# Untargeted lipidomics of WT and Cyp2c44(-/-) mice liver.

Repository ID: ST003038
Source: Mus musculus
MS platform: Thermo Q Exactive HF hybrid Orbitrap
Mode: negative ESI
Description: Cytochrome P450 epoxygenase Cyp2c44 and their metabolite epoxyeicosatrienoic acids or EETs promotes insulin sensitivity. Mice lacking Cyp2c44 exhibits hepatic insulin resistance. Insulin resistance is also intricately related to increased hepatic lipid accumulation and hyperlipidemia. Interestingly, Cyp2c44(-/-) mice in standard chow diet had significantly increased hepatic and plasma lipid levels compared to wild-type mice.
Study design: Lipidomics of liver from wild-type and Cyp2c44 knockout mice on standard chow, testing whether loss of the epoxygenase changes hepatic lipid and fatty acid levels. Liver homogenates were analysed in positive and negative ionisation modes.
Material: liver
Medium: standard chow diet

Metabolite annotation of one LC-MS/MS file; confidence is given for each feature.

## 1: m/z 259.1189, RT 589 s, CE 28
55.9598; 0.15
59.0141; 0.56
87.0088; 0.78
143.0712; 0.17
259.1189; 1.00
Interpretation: The ion is C12H19O6-. Confidence 0.99.
Fragment ions: m/z 59.0141 C2H3O2-; m/z 87.0088 C3H3O3- (loss of C9H16O3); m/z 143.0712 C7H11O3- (loss of C5H8O3); m/z 259.1189 precursor

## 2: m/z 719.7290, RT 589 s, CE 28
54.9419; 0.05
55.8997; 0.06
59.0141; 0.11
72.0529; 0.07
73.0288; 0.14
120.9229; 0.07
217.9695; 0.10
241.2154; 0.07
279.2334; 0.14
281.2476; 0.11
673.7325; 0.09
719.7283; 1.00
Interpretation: Unknown.

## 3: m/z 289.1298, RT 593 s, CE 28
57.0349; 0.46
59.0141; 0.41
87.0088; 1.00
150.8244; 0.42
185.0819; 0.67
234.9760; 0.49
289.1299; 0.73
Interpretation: The ion is C13H21O7-. Confidence 0.97.
Fragment ions: m/z 57.0349 C3H5O-; m/z 59.0141 C2H3O2-; m/z 87.0088 C3H3O3-; m/z 185.0819 C9H13O4- (loss of C4H8O3); m/z 289.1299 precursor

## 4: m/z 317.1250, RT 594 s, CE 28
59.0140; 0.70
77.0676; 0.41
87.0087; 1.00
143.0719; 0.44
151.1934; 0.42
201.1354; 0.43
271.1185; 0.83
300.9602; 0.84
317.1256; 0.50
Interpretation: The ion is C14H21O8-. Confidence 0.98.
Fragment ions: m/z 59.0140 C2H3O2-; m/z 87.0087 C3H3O3-; m/z 143.0719 C7H11O3- (loss of C7H10O5); m/z 271.1185 C13H19O6- (loss of CH2O2); m/z 317.1256 precursor

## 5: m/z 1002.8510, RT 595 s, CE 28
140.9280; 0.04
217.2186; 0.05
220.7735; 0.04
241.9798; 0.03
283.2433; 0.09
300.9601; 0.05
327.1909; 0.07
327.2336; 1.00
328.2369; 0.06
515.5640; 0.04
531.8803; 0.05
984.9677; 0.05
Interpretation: Unassigned.
